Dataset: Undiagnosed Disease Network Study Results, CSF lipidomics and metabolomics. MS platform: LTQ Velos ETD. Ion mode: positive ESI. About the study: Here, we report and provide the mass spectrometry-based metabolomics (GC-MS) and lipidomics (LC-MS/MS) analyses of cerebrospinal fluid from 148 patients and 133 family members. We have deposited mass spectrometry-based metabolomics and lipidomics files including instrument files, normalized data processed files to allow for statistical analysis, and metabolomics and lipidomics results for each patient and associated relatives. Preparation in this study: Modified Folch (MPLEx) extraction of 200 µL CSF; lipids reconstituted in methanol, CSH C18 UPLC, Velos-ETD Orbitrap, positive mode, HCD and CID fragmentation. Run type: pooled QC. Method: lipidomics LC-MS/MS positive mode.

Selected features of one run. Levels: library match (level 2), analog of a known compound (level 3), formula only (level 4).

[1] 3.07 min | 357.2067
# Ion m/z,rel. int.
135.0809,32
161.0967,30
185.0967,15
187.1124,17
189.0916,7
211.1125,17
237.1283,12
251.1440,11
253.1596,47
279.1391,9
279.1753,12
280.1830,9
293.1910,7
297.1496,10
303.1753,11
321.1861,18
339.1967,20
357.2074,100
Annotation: The ion is C22H29O4+. (p = 1.00).
Annotated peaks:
- 135.0809: C9H11O+
- 161.0967: C11H13O+
- 185.0967: C13H13O+
- 187.1124: C13H15O+
- 189.0916: C12H13O2+
- 211.1125: C15H15O+
- 237.1283: C17H17O+
- 251.1440: C18H19O+
- 253.1596: C18H21O+
- 279.1391: C19H19O2+ (C3H10O2 lost)
- 279.1753: C20H23O+ (C2H6O3 lost)
- 280.1830: C20H24O+•
- 293.1910: C21H25O+ (CH2O2 + H2O lost)
- 297.1496: C19H21O3+ (C3H8O lost)
- 303.1753: C22H23O+ (3 H2O lost)
- 321.1861: C22H25O2+ (2 H2O lost)
- 339.1967: C22H27O3+ (H2O lost)
- 357.2074: C22H29O4+ precursor

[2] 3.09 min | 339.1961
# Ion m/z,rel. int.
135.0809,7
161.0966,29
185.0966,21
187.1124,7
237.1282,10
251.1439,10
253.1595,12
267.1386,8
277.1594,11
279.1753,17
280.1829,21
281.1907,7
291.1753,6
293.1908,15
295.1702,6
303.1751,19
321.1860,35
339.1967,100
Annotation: The ion is C22H27O3+. Likely class: Steroids and steroid derivatives. (p = 1.00).
Annotated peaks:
- 135.0809: C9H11O+
- 161.0966: C11H13O+
- 185.0966: C13H13O+
- 187.1124: C13H15O+
- 237.1282: C17H17O+
- 251.1439: C18H19O+ (C4H8O2 lost)
- 253.1595: C18H21O+ (C4H6O2 lost)
- 267.1386: C18H19O2+ (C4H8O lost)
- 277.1594: C20H21O+ (C2H6O2 lost)
- 279.1753: C20H23O+ (C2H4O2 lost)
- 280.1829: C20H24O+•
- 281.1907: C20H25O+ (C2H2O2 lost)
- 291.1753: C21H23O+ (CH4O2 lost)
- 293.1908: C21H25O+ (CH2O2 lost)
- 295.1702: C20H23O2+ (C2H4O lost)
- 303.1751: C22H23O+ (2 H2O lost)
- 321.1860: C22H25O2+ (H2O lost)
- 339.1967: C22H27O3+ precursor

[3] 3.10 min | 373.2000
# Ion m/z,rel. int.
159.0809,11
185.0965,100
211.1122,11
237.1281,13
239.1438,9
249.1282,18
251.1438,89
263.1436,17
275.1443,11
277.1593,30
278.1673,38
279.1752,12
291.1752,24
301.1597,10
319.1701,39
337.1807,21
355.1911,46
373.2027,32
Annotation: Ion C22H29O5+, likely [M+H]+ of C22H28O5; structure open. Likely class: Steroids and steroid derivatives. (p = 0.84).
Ranked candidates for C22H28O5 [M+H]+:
- CC1=CC2C(C(O)CC3(C)C2CCC3(O)C(=O)CO)C2(C)C=CC(=O)C=C12, p=31%
- Isoprednidene, C=C1CC2C3C=CC4=CC(=O)CCC4(C)C3C(O)CC2(C)C1(O)C(=O)CO, p=4%
- CC12C(=CC(=O)C3=C1C3)CCC1C2C(O)CC2(C)C1CCC2(O)C(=O)CO, p=4%
- other, p=61%
Annotated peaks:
- 159.0809: C11H11O+
- 185.0965: C13H13O+
- 211.1122: C15H15O+
- 237.1281: C17H17O+
- 239.1438: C17H19O+
- 251.1438: C18H19O+
- 263.1436: C19H19O+
- 275.1443: C20H19O+ (C2H10O4 lost)
- 277.1593: C20H21O+ (C2H8O4 lost)
- 278.1673: C20H22O+•
- 279.1752: C20H23O+ (C2H6O4 lost)
- 291.1752: C21H23O+ (CH6O4 lost)
- 301.1597: C22H21O+ (H8O4 lost)
- 319.1701: C22H23O2+ (3 H2O lost)
- 337.1807: C22H25O3+ (2 H2O lost)
- 355.1911: C22H27O4+ (H2O lost)
- 373.2027: C22H29O5+ precursor

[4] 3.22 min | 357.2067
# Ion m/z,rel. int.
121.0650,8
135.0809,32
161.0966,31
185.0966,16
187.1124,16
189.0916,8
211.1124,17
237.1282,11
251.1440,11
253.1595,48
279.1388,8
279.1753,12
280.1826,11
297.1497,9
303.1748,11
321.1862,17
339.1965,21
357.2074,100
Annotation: The ion is C22H29O4+. Likely class: Steroids and steroid derivatives. (p = 1.00).
Annotated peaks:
- 121.0650: C8H9O+
- 135.0809: C9H11O+
- 161.0966: C11H13O+
- 185.0966: C13H13O+
- 187.1124: C13H15O+
- 189.0916: C12H13O2+
- 211.1124: C15H15O+
- 237.1282: C17H17O+
- 251.1440: C18H19O+
- 253.1595: C18H21O+
- 279.1388: C19H19O2+ (C3H10O2 lost)
- 279.1753: C20H23O+ (C2H6O3 lost)
- 280.1826: C20H24O+•
- 297.1497: C19H21O3+ (C3H8O lost)
- 303.1748: C22H23O+ (3 H2O lost)
- 321.1862: C22H25O2+ (2 H2O lost)
- 339.1965: C22H27O3+ (H2O lost)
- 357.2074: C22H29O4+ precursor

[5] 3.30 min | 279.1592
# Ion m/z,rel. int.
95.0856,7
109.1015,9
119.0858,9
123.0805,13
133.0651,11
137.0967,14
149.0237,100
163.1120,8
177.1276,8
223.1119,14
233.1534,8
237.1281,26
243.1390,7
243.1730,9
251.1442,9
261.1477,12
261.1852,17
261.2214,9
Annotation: The ion is C16H23O4+. Likely class: Benzene and substituted derivatives. (p = 1.00).
Ranked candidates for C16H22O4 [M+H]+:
- Dibutyl phthalate, CCCCOC(=O)c1ccccc1C(=O)OCCCC, p=10%
- Octyl hydrogen phthalate, CCCCCCCCOC(=O)c1ccccc1C(=O)O, p=4%
- other, p=86%
Annotated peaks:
- 95.0856: C7H11+
- 109.1015: C8H13+
- 119.0858: C9H11+
- 123.0805: C8H11O+
- 133.0651: C9H9O+
- 137.0967: C9H13O+
- 149.0237: C8H5O3+
- 163.1120: C11H15O+
- 177.1276: C12H17O+
- 233.1534: C15H21O2+ (CH2O2 lost)
- 243.1390: C16H19O2+ (2 H2O lost)

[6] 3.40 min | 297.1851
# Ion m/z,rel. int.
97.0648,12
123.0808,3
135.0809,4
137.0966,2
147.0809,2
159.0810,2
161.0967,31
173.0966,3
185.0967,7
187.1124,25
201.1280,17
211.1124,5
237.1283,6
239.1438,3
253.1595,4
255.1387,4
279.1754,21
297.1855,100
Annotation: The ion is C20H25O2+. (p = 1.00).
Annotated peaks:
- 97.0648: C6H9O+
- 123.0808: C8H11O+
- 135.0809: C9H11O+
- 137.0966: C9H13O+
- 147.0809: C10H11O+
- 159.0810: C11H11O+
- 161.0967: C11H13O+
- 173.0966: C12H13O+
- 185.0967: C13H13O+
- 187.1124: C13H15O+
- 201.1280: C14H17O+ (C6H8O lost)
- 211.1124: C15H15O+ (C5H10O lost)
- 237.1283: C17H17O+ (C3H8O lost)
- 239.1438: C17H19O+ (C3H6O lost)
- 253.1595: C18H21O+ (C2H4O lost)
- 255.1387: C17H19O2+ (C3H6 lost)
- 279.1754: C20H23O+ (H2O lost)
- 297.1855: C20H25O2+ precursor

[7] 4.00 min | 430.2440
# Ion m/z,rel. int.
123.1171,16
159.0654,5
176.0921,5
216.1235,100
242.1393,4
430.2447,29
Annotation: The ion is C21H36NO8+. Likely class: Carboxylic acids and derivatives. (p = 0.99).
Annotated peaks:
- 123.1171: C9H15+
- 159.0654: C7H11O4+
- 176.0921: C7H14NO4+
- 216.1235: C10H18NO4+
- 242.1393: C12H20NO4+
- 430.2447: C21H36NO8+ precursor

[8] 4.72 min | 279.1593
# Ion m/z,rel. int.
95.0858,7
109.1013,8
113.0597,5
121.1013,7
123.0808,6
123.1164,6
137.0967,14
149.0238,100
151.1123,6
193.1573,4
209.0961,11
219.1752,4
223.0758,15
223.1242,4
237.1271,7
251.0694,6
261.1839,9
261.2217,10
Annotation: Ion C16H23O4+, likely [M+H]+ of C16H22O4; structure open. Likely class: Benzene and substituted derivatives. (p = 0.90).
Ranked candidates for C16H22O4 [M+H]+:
- Dibutyl phthalate, CCCCOC(=O)c1ccccc1C(=O)OCCCC, p=10%
- Octyl hydrogen phthalate, CCCCCCCCOC(=O)c1ccccc1C(=O)O, p=4%
- Diisobutyl phthalate, CC(C)COC(=O)c1ccccc1C(=O)OCC(C)C, p=3%
- other, p=83%
Annotated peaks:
- 95.0858: C7H11+
- 109.1013: C8H13+
- 113.0597: C6H9O2+
- 121.1013: C9H13+
- 123.0808: C8H11O+
- 123.1164: C9H15+
- 137.0967: C9H13O+
- 149.0238: C8H5O3+
- 151.1123: C10H15O+
- 209.0961: C15H13O+ (CH10O3 lost)

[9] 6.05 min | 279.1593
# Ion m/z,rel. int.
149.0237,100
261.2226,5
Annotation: [M+H]+ of C16H22O4. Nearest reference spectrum Dibutyl phthalate, C(C)CCOC(=O)c1ccccc1C(=O)OCCCC; the fit is partial, so an isomer is as likely.
Annotated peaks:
- 149.0237: C8H5O3+

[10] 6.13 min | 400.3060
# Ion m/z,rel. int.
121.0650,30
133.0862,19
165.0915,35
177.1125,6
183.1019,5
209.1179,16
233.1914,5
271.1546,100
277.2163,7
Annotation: The ion is C22H42NO5+. (p = 1.00).
Annotated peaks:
- 121.0650: C8H9O+
- 165.0915: C10H13O2+
- 183.1019: C10H15O3+
- 209.1179: C12H17O3+
- 271.1546: C14H23O5+

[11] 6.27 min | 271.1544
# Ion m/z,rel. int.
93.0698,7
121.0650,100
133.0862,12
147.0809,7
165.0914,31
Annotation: The ion is C14H23O5+. Likely class: Phenol ethers. (p = 1.00).
Annotated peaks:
- 93.0698: C7H9+
- 121.0650: C8H9O+
- 133.0862: C6H13O3+
- 147.0809: C10H11O+
- 165.0914: C10H13O2+

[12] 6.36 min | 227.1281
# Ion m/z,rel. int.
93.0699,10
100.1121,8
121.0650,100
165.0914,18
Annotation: Ion C12H19O4+, likely [M+H]+ of C12H18O4; structure open. (p = 0.99).
Ranked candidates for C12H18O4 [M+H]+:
- 2-[2-(2-phenoxyethoxy)ethoxy]ethanol, OCCOCCOCCOc1ccccc1, p=24%
- other, p=76%
Annotated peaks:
- 93.0699: C7H9+
- 121.0650: C8H9O+
- 165.0914: C10H13O2+ (C2H6O2 lost)

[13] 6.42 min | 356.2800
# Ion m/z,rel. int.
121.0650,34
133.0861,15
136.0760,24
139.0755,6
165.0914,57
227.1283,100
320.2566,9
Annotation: The ion is C20H38NO4+. Likely class: Benzene and substituted derivatives. (p = 1.00).
Annotated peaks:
- 121.0650: C8H9O+
- 139.0755: C8H11O2+
- 165.0914: C10H13O2+
- 227.1283: C12H19O4+

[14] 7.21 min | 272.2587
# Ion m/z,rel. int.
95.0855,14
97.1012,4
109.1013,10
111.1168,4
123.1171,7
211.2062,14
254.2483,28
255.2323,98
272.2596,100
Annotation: Formula C16H33NO2, ion [M+H]+. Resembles Myristoyl Ethanolamide (CCCCCCCCCCCCCC(=O)NCCO) but not peak for peak; possibly an isomer. In shorthand, NAE 14:0. The spectrum does not place double bonds or branches. (Organonitrogen compounds).
Annotated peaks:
- 95.0855: C7H11+
- 97.1012: C7H13+
- 109.1013: C8H13+
- 111.1168: C8H15+
- 123.1171: C9H15+
- 211.2062: C14H27O+ (C2H7NO lost)
- 254.2483: C16H32NO+ (H2O lost)
- 255.2323: C16H31O2+ (NH3 lost)
- 272.2596: C16H34NO2+ precursor

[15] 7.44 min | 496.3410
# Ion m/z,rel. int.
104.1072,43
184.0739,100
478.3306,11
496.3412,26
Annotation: lysophosphatidylcholine; LPC 16:0; C24H50NO7P; [M+H]+.
Annotated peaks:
- 104.1072: C5H14NO+
- 184.0739: C5H15NO4P+
- 478.3306: C24H49NO6P+ (H2O lost)
- 496.3412: C24H51NO7P+ precursor

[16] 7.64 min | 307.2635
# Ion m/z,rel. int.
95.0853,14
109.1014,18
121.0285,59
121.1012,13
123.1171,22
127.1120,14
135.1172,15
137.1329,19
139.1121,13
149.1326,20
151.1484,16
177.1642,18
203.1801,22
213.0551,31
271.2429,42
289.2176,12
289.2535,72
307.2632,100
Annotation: Ion C20H35O2+, likely [M+H]+ of C20H34O2; structure open. (p = 0.93).
Annotated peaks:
- 95.0853: C7H11+
- 109.1014: C8H13+
- 121.1012: C9H13+
- 123.1171: C9H15+
- 127.1120: C8H15O+
- 135.1172: C10H15+
- 137.1329: C10H17+
- 139.1121: C9H15O+
- 149.1326: C11H17+
- 151.1484: C11H19+
- 177.1642: C13H21+
- 203.1801: C15H23+
- 271.2429: C20H31+ (2 H2O lost)
- 289.2535: C20H33O+ (H2O lost)
- 307.2632: C20H35O2+ precursor

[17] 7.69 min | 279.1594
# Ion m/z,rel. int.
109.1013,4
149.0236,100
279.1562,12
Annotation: Level 2: Dibutyl phthalate | C16H22O4 | [M+H]+ | CCCCOC(=O)c1ccccc1C(=O)OCCCC A positional isomer or stereoisomer could give the same spectrum. Belongs to Benzenoids > Benzene and substituted derivatives.
Annotated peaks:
- 109.1013: C8H13+
- 149.0236: C8H5O3+

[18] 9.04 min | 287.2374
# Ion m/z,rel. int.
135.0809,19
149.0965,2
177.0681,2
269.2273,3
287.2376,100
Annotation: Ion C20H31O+, likely [M+H]+ of C20H30O; structure open. (p = 0.89).
Annotated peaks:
- 135.0809: C9H11O+
- 149.0965: C10H13O+
- 269.2273: C20H29+ (H2O lost)
- 287.2376: C20H31O+ precursor

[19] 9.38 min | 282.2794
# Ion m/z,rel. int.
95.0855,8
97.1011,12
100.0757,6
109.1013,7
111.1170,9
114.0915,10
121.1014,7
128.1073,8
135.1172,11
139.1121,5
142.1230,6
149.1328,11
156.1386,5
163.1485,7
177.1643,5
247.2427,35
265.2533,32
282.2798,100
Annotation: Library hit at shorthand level: FA 18:1 amide | C18H35NO | [M+H]+. Double-bond position and branching are not determined. Belongs to fatty acid amide.
Annotated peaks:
- 95.0855: C7H11+
- 97.1011: C7H13+
- 100.0757: C5H10NO+
- 109.1013: C8H13+
- 111.1170: C8H15+
- 114.0915: C6H12NO+
- 121.1014: C9H13+
- 128.1073: C7H14NO+
- 135.1172: C10H15+
- 139.1121: C9H15O+
- 142.1230: C8H16NO+
- 149.1328: C11H17+
- 156.1386: C9H18NO+
- 247.2427: C18H31+ (H2O + NH3 lost)
- 265.2533: C18H33O+ (NH3 lost)
- 282.2798: C18H36NO+ precursor

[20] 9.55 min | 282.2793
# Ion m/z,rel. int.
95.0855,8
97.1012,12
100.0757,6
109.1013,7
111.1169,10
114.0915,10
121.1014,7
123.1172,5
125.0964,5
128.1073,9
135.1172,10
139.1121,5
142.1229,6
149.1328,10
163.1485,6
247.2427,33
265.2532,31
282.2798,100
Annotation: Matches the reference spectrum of FA 18:1 amide: C18H35NO, ion [M+H]+. Class: fatty acid amide.
Annotated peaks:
- 95.0855: C7H11+
- 97.1012: C7H13+
- 100.0757: C5H10NO+
- 109.1013: C8H13+
- 111.1169: C8H15+
- 114.0915: C6H12NO+
- 121.1014: C9H13+
- 123.1172: C9H15+
- 125.0964: C8H13O+
- 128.1073: C7H14NO+
- 135.1172: C10H15+
- 139.1121: C9H15O+
- 142.1229: C8H16NO+
- 149.1328: C11H17+
- 247.2427: C18H31+ (H2O + NH3 lost)
- 265.2532: C18H33O+ (NH3 lost)
- 282.2798: C18H36NO+ precursor

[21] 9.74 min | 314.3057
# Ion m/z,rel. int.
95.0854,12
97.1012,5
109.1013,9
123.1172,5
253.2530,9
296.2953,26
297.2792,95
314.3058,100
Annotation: [M+H]+ of Heptadecanoyl Ethanolamide (C19H39NO2); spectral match. CCCCCCCCCCCCCCCCC(=O)NCCO Shorthand NAE 17:0. Chain isomers are possible.
Annotated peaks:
- 95.0854: C7H11+
- 97.1012: C7H13+
- 109.1013: C8H13+
- 123.1172: C9H15+
- 253.2530: C17H33O+ (C2H7NO lost)
- 296.2953: C19H38NO+ (H2O lost)
- 297.2792: C19H37O2+ (NH3 lost)
- 314.3058: C19H40NO2+ precursor

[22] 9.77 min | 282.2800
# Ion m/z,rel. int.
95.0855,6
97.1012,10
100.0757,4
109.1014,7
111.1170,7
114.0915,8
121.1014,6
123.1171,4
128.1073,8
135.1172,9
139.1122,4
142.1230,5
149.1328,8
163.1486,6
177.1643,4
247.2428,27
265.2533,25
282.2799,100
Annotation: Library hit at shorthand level: FA 18:1 amide | C18H35NO | [M+H]+. Belongs to fatty acid amide.
Annotated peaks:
- 95.0855: C7H11+
- 97.1012: C7H13+
- 100.0757: C5H10NO+
- 109.1014: C8H13+
- 111.1170: C8H15+
- 114.0915: C6H12NO+
- 121.1014: C9H13+
- 123.1171: C9H15+
- 128.1073: C7H14NO+
- 135.1172: C10H15+
- 139.1122: C9H15O+
- 142.1230: C8H16NO+
- 149.1328: C11H17+
- 247.2428: C18H31+ (H2O + NH3 lost)
- 265.2533: C18H33O+ (NH3 lost)
- 282.2799: C18H36NO+ precursor

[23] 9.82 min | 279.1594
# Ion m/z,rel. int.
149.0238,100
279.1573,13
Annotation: Ion C16H23O4+, likely [M+H]+ of C16H22O4; structure open. Likely class: Benzene and substituted derivatives. (p = 0.93).
Ranked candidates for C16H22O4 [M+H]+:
- Dibutyl phthalate, CCCCOC(=O)c1ccccc1C(=O)OCCCC, p=32%
- Diisobutyl phthalate, CC(C)COC(=O)c1ccccc1C(=O)OCC(C)C, p=6%
- Octyl hydrogen phthalate, CCCCCCCCOC(=O)c1ccccc1C(=O)O, p=5%
- other, p=57%
Annotated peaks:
- 149.0238: C8H5O3+
- 279.1573: C16H23O4+ precursor

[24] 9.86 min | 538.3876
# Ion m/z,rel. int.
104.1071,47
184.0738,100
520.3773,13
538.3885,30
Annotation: LPC 19:0, C27H56NO7P, [M+H]+; lysophosphatidylcholine by its class-specific fragments.
Annotated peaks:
- 104.1071: C5H14NO+
- 184.0738: C5H15NO4P+
- 520.3773: C27H55NO6P+ (H2O lost)
- 538.3885: C27H57NO7P+ precursor

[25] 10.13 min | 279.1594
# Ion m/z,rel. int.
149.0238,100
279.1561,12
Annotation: Ion C16H23O4+, likely [M+H]+ of C16H22O4; structure open. Likely class: Benzene and substituted derivatives. (p = 0.99).
Ranked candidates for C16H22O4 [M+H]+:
- Dibutyl phthalate, CCCCOC(=O)c1ccccc1C(=O)OCCCC, p=30%
- MEHP, CCCCC(CC)COC(=O)c1ccccc1C(=O)O, p=12%
- Octyl hydrogen phthalate, CCCCCCCCOC(=O)c1ccccc1C(=O)O, p=7%
- Diisobutyl phthalate, CC(C)COC(=O)c1ccccc1C(=O)OCC(C)C, p=7%
- other, p=44%
Annotated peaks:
- 149.0238: C8H5O3+

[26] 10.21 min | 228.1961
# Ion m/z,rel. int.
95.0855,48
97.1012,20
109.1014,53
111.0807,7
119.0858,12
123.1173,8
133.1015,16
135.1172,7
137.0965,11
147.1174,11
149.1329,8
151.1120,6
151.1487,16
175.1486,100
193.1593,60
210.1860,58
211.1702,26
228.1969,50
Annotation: The ion is C13H26NO2+. (p = 1.00).
Annotated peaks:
- 95.0855: C7H11+
- 97.1012: C7H13+
- 109.1014: C8H13+
- 111.0807: C7H11O+
- 119.0858: C9H11+
- 123.1173: C9H15+
- 133.1015: C10H13+ (C3H13NO2 lost)
- 135.1172: C10H15+ (C3H11NO2 lost)
- 147.1174: C11H15+ (C2H11NO2 lost)
- 149.1329: C11H17+ (C2H9NO2 lost)
- 151.1120: C10H15O+ (C3H11NO lost)
- 151.1487: C11H19+ (C2H7NO2 lost)
- 175.1486: C13H19+ (2 H2O + NH3 lost)
- 193.1593: C13H21O+ (H2O + NH3 lost)
- 210.1860: C13H24NO+ (H2O lost)
- 211.1702: C13H23O2+ (NH3 lost)
- 228.1969: C13H26NO2+ precursor

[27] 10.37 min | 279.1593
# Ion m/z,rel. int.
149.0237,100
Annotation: Ion C16H23O4+, likely [M+H]+ of C16H22O4; structure open. Likely class: Benzene and substituted derivatives. (p = 0.94).
Ranked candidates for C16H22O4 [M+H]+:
- Dibutyl phthalate, CCCCOC(=O)c1ccccc1C(=O)OCCCC, p=35%
- Diisobutyl phthalate, CC(C)COC(=O)c1ccccc1C(=O)OCC(C)C, p=7%
- Octyl hydrogen phthalate, CCCCCCCCOC(=O)c1ccccc1C(=O)O, p=6%
- other, p=52%
Annotated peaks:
- 149.0237: C8H5O3+

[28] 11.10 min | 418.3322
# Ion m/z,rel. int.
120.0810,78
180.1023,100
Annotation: Ion C26H44NO3+, likely [M+H]+ of C26H43NO3; structure open. Likely class: Carboxylic acids and derivatives. (p = 0.98).
Ranked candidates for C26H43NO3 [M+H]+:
- methyl (2S)-2-(hexadecanoylamino)-3-phenylpropanoate, CCCCCCCCCCCCCCCC(=O)NC(Cc1ccccc1)C(=O)OC (in silico), p=24%
- other, p=76%
Annotated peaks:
- 120.0810: C8H10N+
- 180.1023: C10H14NO2+

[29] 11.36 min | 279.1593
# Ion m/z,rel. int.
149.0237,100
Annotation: Ion C16H23O4+, likely [M+H]+ of C16H22O4; structure open. Likely class: Benzene and substituted derivatives. (p = 0.91).
Ranked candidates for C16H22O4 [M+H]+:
- Dibutyl phthalate, CCCCOC(=O)c1ccccc1C(=O)OCCCC, p=35%
- Diisobutyl phthalate, CC(C)COC(=O)c1ccccc1C(=O)OCC(C)C, p=8%
- Octyl hydrogen phthalate, CCCCCCCCOC(=O)c1ccccc1C(=O)O, p=7%
- 2-Methyl butyl propyl phthalate, CCCOC(=O)c1ccccc1C(=O)OCC(C)CC, p=3%
- other, p=47%
Annotated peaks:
- 149.0237: C8H5O3+
